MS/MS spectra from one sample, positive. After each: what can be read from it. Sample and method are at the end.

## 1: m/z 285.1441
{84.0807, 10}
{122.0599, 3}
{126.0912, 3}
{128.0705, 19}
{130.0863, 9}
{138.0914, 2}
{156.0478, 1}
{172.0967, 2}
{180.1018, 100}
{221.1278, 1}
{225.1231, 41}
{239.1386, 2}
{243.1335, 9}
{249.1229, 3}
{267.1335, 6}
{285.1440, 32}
Ion C13H21N2O5+, likely [M+H]+ of C13H20N2O5; structure open. Likely class: Carboxylic acids and derivatives. Retention 7.4 min.
Fragment ions: 84.0807: C5H10N+ | 128.0705: C6H10NO2+ | 130.0863: C6H12NO2+ | 180.1018: C10H14NO2+ | 225.1231: C11H17N2O3+ | 243.1335: C11H19N2O4+ | 267.1335: C13H19N2O4+ | 285.1440: C13H21N2O5+ (precursor)

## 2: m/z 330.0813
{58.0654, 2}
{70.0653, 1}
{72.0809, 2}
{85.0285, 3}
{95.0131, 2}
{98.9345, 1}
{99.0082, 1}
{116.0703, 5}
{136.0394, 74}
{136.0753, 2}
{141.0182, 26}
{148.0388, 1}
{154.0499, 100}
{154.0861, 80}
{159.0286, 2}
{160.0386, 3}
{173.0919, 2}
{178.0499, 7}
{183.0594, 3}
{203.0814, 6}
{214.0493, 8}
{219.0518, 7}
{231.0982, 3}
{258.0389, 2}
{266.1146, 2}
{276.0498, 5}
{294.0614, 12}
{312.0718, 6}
Ion formula C13H16NO9+; adduct and structure open. Retention 7.4 min.
Fragment ions: 116.0703: C5H10NO2+ | 136.0394: C7H6NO2+ | 141.0182: C6H5O4+ | 154.0499: C7H8NO3+ | 154.0861: C8H12NO2+ | 178.0499: C9H8NO3+ | 214.0493: C12H8NO3+ | 276.0498: C13H10NO6+ | 294.0614: C13H12NO7+ | 312.0718: C13H14NO8+

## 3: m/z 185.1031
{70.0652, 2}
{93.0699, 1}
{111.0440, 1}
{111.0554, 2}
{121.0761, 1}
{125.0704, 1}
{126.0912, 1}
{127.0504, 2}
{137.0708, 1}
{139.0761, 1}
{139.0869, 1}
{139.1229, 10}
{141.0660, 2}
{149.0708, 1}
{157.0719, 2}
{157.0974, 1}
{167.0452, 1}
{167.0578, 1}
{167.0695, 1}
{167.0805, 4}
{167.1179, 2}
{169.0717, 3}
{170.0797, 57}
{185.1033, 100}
Ion formula C7H13N4O2+; adduct and structure open. May be an in-source fragment. Retention 7.3 min.
Fragment ions: 141.0660: C6H9N2O2+ | 169.0717: C6H9N4O2+ | 170.0797: C6H10N4O2+• | 185.1033: C7H13N4O2+ (precursor)

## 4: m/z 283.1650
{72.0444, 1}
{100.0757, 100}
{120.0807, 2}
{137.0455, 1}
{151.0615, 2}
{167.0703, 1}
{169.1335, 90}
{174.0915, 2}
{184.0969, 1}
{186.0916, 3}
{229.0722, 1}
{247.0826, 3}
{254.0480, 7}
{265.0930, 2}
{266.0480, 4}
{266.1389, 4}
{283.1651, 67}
Ion formula C14H23N2O4+; adduct and structure open. Retention 7.3 min.
Fragment ions: 100.0757: C5H10NO+ | 169.1335: C9H17N2O+ | 266.1389: C14H20NO4+ | 283.1651: C14H23N2O4+ (precursor)

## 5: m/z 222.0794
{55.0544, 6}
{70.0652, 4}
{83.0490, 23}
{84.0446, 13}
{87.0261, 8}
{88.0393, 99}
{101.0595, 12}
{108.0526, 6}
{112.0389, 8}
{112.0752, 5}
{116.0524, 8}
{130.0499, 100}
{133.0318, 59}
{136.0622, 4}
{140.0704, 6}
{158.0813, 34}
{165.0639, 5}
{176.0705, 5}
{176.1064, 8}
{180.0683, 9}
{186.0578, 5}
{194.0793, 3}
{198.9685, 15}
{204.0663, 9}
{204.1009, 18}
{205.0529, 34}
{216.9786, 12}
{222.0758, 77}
Unknown. Retention 7.3 min.

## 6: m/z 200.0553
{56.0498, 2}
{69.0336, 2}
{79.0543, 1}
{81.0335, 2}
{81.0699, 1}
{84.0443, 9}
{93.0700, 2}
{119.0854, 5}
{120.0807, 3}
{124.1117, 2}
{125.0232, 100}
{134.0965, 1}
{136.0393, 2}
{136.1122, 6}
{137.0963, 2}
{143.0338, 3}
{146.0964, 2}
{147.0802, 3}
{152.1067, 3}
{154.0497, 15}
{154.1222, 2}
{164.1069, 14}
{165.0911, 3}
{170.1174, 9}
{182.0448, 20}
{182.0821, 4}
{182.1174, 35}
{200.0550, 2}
Ion C8H10NO5+, likely [M+H]+ of C8H9NO5; structure open. Retention 7.4 min.
Candidates for C8H9NO5 [M+H]+, with the chance of each: 5-(Hydroxymethyl-2-furoyl)glycine, O=C(O)CNC(=O)c1ccc(CO)o1: 32% | none of these: 68%
Fragment ions: 84.0443: C4H6NO+ | 125.0232: C6H5O3+ | 154.0497: C7H8NO3+ | 182.0448: C8H8NO4+ | 200.0550: C8H10NO5+ (precursor)

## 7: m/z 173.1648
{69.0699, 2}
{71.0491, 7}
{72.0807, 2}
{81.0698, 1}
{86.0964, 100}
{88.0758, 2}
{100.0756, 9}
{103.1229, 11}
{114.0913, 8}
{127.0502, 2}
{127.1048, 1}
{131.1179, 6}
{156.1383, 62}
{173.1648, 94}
Ion C9H21N2O+, likely [M+H]+ of C9H20N2O; structure open. Retention 7.3 min.
Candidates for C9H20N2O [M+H]+, with the chance of each: N-(5-aminopentyl)butanamide, CCCC(=O)NCCCCCN (in silico): 11% | N-(5-aminopentyl)-2-methylpropanamide, CC(C)C(=O)NCCCCCN: 5% | none of these: 84%
Fragment ions: 71.0491: C4H7O+ | 86.0964: C5H12N+ | 100.0756: C5H10NO+ | 103.1229: C5H15N2+ | 114.0913: C6H12NO+ | 131.1179: C6H15N2O+ | 156.1383: C9H18NO+ | 173.1648: C9H21N2O+ (precursor)

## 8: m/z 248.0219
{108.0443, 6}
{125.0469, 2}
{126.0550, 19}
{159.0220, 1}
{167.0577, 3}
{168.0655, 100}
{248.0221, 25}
Ion C8H10NO6S+, likely [M+H]+ of C8H9NO6S; structure open. Likely class: Organic sulfuric acids and derivatives. Retention 7.3 min.
Candidates for C8H9NO6S [M+H]+, with the chance of each: (5-acetamido-2-hydroxyphenyl) hydrogen sulfate, CC(=O)Nc1ccc(O)c(OS(=O)(=O)O)c1: 30% | CC(=O)Nc1ccc(OS(=O)(=O)O)c(O)c1 (in silico): 8% | 4-(acetylamino)-3-hydroxyphenyl hydrogen sulfate, CC(=O)Nc1ccc(OS(=O)(=O)O)cc1O: 5% | none of these: 57%
Fragment ions: 108.0443: C6H6NO+ | 126.0550: C6H8NO2+ | 168.0655: C8H10NO3+ | 248.0221: C8H10NO6S+ (precursor)

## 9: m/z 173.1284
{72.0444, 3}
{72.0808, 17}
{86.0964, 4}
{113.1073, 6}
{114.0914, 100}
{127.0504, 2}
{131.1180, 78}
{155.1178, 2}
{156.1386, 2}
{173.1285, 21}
Neutral formula C8H16N2O2 ([M+H]+); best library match N-(4-acetamidobutyl)acetamide, SMILES CC(=O)NCCCCNC(C)=O. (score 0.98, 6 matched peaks). Retention 7.3 min.
Fragment ions: 72.0444: C3H6NO+ | 72.0808: C4H10N+ | 113.1073: C6H13N2+ | 114.0914: C6H12NO+ (*CCCCNC(C)=O) | 131.1180: C6H15N2O+ | 155.1178: C8H15N2O+ | 173.1285: C8H17N2O2+ (precursor)

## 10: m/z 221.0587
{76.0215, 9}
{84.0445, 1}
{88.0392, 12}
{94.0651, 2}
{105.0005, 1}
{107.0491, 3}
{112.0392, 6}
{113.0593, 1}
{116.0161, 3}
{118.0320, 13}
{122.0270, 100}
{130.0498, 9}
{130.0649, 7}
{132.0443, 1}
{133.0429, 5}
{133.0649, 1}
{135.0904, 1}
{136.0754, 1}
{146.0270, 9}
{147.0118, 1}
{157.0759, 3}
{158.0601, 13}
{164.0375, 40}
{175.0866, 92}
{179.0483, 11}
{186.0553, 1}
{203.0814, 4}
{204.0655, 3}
Ion formula C7H13N2O4S+; adduct and structure open. Likely class: Carboxylic acids and derivatives. Retention 7.4 min.
Fragment ions: 76.0215: C2H6NS+ | 88.0392: C3H6NO2+ | 112.0392: C5H6NO2+ | 118.0320: C4H8NOS+ | 122.0270: C3H8NO2S+ | 130.0498: C5H8NO3+ | 133.0429: C4H9N2OS+ | 146.0270: C5H8NO2S+ | 164.0375: C5H10NO3S+ | 179.0483: C5H11N2O3S+

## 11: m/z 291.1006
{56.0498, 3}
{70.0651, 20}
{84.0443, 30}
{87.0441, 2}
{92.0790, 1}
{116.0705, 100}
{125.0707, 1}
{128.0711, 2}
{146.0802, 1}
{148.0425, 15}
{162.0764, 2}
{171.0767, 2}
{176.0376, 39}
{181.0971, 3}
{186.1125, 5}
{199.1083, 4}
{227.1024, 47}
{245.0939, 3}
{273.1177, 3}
Unknown. Retention 7.3 min.

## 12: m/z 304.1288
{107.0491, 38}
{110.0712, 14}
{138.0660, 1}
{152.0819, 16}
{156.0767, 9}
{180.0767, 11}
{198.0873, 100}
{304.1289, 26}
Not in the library, but it fragments like a known compound (O=C(CCNCc1ccccc1O)NC(Cc1cnc[nH]1)C(=O)O) offset by -29.0265 = -CH3N. Ion C15H18N3O4+, neutral C15H17N3O4. The scaffold is a hypothesis. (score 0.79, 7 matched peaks). Retention 7.3 min.
Fragment ions: 107.0491: C7H7O+ | 110.0712: C5H8N3+ | 138.0660: C6H8N3O+ | 152.0819: C7H10N3O+ | 156.0767: C6H10N3O2+ | 180.0767: C8H10N3O2+ | 198.0873: C8H12N3O3+ | 304.1289: C15H18N3O4+ (precursor)

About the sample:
Source: Homo sapiens
Sample metadata: method: LC-MS/MS positive, data-dependent MS2 setting IE1; material: urine; treatment: smokers
Project: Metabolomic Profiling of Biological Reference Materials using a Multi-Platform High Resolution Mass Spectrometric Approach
